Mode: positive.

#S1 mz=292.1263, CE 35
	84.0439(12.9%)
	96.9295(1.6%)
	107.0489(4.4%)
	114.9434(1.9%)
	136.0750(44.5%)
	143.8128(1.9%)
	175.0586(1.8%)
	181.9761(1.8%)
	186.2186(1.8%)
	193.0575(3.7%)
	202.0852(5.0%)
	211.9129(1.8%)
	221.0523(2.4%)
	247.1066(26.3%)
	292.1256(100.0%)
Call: C12H19N3NaO4+; most likely C12H19N3O4 as [M+Na]+. No structure assigned. Class: Carboxylic acids and derivatives. Another ion of the same compound would help confirm this. Elutes at 4.2 min.

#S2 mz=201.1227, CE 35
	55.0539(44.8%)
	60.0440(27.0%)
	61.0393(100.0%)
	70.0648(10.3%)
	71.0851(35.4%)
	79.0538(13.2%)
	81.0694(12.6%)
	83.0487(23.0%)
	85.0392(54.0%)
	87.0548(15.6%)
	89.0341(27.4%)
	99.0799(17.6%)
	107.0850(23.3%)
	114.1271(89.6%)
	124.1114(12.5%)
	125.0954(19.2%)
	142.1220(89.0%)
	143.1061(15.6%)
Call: Composition C9H17N2O3+; not identified further. Elutes at 4.2 min.

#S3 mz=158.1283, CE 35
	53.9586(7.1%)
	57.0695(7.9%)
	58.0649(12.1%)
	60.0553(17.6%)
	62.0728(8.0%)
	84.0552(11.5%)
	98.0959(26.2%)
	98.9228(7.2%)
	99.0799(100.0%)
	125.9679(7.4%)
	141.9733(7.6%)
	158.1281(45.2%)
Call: C7H16N3O+; most likely C7H15N3O as [M+H]+. No structure assigned. Elutes at 4.2 min.
Chance of each structure for C7H15N3O [M+H]+: 45% 2-(5-oxohexyl)guanidine, CC(=O)CCCCN=C(N)N; 55% something else

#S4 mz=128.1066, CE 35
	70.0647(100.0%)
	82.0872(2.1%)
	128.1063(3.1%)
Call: Composition C7H14NO+; not identified further. Elutes at 4.4 min.

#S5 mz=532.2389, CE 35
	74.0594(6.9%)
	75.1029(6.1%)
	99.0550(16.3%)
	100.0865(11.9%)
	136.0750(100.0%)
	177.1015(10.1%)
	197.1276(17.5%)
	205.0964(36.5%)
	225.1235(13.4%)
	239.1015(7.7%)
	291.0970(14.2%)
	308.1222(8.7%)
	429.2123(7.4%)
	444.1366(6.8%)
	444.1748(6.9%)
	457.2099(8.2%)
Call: C25H34N5O8+; most likely C25H33N5O8 as [M+H]+. No structure assigned. Class: Polypeptides. Elutes at 4.4 min.
Chance of each structure for C25H33N5O8 [M+H]+: 9% C=C(NC(=O)C(CC(C)C)NC(=O)C1CCC(=O)N1)C(=O)NC(Cc1ccc(O)cc1)C(=O)NCC(=O)O (in silico); 8% C=C(NC(=O)C(NC(=O)C1CCC(=O)N1)C(C)CC)C(=O)NC(Cc1ccc(O)cc1)C(=O)NCC(=O)O (in silico); 83% something else

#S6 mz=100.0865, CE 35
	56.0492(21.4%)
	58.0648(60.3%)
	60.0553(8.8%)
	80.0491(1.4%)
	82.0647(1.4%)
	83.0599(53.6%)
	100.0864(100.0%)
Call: Composition C4H10N3+; not identified further. Elutes at 4.4 min.

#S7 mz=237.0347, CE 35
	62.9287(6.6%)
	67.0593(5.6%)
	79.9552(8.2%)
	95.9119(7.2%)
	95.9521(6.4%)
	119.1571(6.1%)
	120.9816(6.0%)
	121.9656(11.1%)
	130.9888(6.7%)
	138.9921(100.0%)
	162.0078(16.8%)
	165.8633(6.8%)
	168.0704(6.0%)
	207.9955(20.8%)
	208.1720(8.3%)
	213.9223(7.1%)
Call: Not annotated. Elutes at 4.4 min.

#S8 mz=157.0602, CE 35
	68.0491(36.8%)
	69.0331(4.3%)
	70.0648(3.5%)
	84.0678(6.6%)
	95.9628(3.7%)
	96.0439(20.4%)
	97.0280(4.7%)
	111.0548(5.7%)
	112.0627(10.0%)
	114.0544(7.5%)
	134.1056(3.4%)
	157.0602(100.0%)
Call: C6H9N2O3+; most likely C6H8N2O3 as [M+H]+. No structure assigned. Elutes at 4.5 min.
Chance of each structure for C6H8N2O3 [M+H]+: 48% 2-(2-amino-4-methyl-1,3-oxazol-5-yl)acetic acid, Cc1nc(N)oc1CC(=O)O; 3% CC1=NC(=O)NC(C(=O)O)C1 (in silico); 49% something else

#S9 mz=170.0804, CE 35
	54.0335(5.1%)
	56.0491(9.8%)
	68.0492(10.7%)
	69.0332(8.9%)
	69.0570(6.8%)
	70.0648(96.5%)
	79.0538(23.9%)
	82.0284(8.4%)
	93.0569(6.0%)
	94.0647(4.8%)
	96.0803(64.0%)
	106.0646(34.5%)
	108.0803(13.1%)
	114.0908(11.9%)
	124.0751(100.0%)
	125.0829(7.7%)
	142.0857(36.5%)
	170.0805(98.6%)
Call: Composition C8H12NO3+; not identified further. Elutes at 4.5 min.
Chance of each structure for C8H11NO3 [M+H]+: 13% CC1OC(=O)C2CCCN2C1=O; 87% something else

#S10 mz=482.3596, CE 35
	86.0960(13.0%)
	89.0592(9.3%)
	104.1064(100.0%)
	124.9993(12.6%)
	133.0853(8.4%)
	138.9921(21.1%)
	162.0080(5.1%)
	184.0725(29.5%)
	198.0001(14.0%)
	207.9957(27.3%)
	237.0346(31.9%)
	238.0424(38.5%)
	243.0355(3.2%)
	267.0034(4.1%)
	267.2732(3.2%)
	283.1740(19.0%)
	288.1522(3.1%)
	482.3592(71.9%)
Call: C24H53NO6P+; most likely C24H52NO6P as [M+H]+. No structure assigned. Class: Glycerophospholipids. Elutes at 4.5 min.

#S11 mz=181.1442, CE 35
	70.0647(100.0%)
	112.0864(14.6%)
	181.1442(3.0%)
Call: Composition C9H17N4+; not identified further. Elutes at 4.6 min.

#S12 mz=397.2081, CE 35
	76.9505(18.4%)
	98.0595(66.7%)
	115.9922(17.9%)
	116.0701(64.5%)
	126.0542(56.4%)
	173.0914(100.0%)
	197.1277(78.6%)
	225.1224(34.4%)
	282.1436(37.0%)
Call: C18H29N4O6+; most likely C18H28N4O6 as [M+H]+. No structure assigned. Elutes at 4.6 min.
Chance of each structure for C18H28N4O6 [M+H]+: 20% CC(C)C(NC(=O)C1CCCN1C=O)C(=O)NCC(=O)N1CCCC1C(=O)O (in silico); 80% something else

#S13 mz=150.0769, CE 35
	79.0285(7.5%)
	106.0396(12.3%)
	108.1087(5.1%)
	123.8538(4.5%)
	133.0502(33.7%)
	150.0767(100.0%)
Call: C6H8N5+; most likely C6H7N5 as [M+H]+. No structure assigned. Elutes at 4.6 min.
Chance of each structure for C6H7N5 [M+H]+: 16% 6-amino-9-methyl-9H-purin-9-ium, CN1C=Nc2c(N)ncnc21; 9% 7-Methyladenine, Cn1cnc2ncnc(N)c21; 75% something else

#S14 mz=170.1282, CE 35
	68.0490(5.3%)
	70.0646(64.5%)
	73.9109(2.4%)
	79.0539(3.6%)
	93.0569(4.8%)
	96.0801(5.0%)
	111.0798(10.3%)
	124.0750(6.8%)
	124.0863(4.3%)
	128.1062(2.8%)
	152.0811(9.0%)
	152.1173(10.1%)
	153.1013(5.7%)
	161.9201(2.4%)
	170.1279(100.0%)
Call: Composition C8H16N3O+; not identified further. Elutes at 4.6 min.

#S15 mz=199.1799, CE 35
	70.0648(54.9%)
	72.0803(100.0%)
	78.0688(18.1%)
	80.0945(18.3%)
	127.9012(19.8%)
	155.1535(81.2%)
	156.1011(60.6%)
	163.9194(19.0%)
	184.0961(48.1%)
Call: Composition C11H23N2O+; not identified further. Another ion of the same compound would help confirm this. Elutes at 4.7 min.

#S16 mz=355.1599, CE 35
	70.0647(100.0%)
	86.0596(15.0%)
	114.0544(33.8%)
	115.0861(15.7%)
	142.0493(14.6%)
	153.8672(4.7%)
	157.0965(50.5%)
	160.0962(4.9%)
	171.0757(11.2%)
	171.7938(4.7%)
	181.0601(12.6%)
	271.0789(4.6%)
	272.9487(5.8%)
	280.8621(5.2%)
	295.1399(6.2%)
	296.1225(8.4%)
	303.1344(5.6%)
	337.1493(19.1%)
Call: Best ion formula, uncertain: C15H23N4O6+. Elutes at 4.7 min.

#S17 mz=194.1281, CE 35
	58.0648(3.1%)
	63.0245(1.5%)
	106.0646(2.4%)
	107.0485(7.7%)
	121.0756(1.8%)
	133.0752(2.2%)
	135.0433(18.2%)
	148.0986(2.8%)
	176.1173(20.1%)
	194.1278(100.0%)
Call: Composition C10H16N3O+; not identified further. Elutes at 4.8 min.

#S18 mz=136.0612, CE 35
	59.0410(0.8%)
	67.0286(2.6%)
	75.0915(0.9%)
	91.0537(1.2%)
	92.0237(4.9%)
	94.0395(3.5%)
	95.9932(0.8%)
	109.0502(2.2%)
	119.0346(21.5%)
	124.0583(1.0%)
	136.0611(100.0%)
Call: Composition C5H6N5+; not identified further. Class: Imidazopyrimidines. Elutes at 4.8 min.

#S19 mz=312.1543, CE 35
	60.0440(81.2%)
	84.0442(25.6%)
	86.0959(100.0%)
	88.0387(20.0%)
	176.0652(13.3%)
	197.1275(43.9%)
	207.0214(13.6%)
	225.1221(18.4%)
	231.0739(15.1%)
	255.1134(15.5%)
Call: Composition C14H22N3O5+; not identified further. Elutes at 4.8 min.

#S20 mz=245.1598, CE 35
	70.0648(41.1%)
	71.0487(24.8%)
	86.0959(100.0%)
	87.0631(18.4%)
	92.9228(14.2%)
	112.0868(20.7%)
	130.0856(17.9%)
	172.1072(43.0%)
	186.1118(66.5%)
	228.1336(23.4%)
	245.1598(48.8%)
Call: C10H21N4O3+; most likely C10H20N4O3 as [M+H]+. No structure assigned. Class: Carboxylic acids and derivatives. Elutes at 4.9 min.
Chance of each structure for C10H20N4O3 [M+H]+: 5% CCC(=O)NC(CCCN=C(N)N)C(=O)OC; 5% C4:0 N-Acyl Arginine, CCCC(=O)NC(CCCNC(=N)N)C(=O)O (in silico); 90% something else

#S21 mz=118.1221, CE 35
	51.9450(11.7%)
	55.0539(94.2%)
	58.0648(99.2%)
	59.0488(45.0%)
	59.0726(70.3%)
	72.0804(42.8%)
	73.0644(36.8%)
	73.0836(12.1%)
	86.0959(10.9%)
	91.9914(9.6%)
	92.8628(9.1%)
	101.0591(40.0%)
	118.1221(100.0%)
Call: Composition C6H16NO+; not identified further. Elutes at 4.9 min.

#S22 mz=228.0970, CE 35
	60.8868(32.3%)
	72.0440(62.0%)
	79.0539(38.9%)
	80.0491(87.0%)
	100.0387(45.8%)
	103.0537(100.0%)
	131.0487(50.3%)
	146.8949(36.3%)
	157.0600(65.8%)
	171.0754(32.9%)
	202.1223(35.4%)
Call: Best ion formula, uncertain: C9H14N3O4+. Elutes at 4.9 min.

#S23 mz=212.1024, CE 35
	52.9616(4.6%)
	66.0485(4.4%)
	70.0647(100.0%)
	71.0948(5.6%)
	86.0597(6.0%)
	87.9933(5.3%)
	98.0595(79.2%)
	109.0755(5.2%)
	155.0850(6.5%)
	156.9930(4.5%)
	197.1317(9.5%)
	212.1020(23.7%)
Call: Composition C9H14N3O3+; not identified further. Elutes at 4.9 min.

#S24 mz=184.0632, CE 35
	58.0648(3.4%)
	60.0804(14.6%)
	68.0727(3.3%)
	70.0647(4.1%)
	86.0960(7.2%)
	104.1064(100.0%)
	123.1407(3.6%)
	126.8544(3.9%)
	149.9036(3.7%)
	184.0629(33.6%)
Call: Composition C5H14NO4S+; not identified further. Class: Organic sulfuric acids and derivatives. Elutes at 4.9 min.

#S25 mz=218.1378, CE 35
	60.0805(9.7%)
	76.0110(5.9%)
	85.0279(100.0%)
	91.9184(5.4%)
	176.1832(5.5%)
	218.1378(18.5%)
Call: Composition C10H20NO4+; not identified further. Elutes at 5.0 min.

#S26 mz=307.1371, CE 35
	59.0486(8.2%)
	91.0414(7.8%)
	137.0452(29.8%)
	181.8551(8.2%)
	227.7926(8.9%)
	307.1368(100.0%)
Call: Composition C12H20N4NaO4+; not identified further. Another ion of the same compound would help confirm this. Elutes at 5.0 min.

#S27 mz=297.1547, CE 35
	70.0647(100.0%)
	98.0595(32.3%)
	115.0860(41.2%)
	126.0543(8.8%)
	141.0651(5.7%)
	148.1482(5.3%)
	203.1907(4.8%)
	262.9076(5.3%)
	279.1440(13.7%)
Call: C13H21N4O4+; most likely C13H20N4O4 as [M+H]+. No structure assigned. Elutes at 5.1 min.
Chance of each structure for C13H20N4O4 [M+H]+: 13% NC(=O)C1CCCN1C(=O)CNC(=O)C1CCCN1C=O (in silico); 4% CC(NC(=O)C1CCC(=O)N1)C(=O)N1CCCC1C(N)=O; 83% something else

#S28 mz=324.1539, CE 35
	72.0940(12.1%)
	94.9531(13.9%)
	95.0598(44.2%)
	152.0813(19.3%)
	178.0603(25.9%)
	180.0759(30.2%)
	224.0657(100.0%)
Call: Composition C15H22N3O5+; not identified further. Elutes at 5.1 min.

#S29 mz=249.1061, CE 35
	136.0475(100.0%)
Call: Composition C8H14N6NaO2+; not identified further. Another ion of the same compound would help confirm this. Elutes at 5.2 min.

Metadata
Source: Homo sapiens
Instrument: Obitrap ID-X Tribrid
Clinical group: deceased body donor
Material: tibial bone
Method: HILIC, positive ESI, metabolomics
Decomposition stage: Fresh
Time: 2-10 days (fresh, pre-placement)
Study: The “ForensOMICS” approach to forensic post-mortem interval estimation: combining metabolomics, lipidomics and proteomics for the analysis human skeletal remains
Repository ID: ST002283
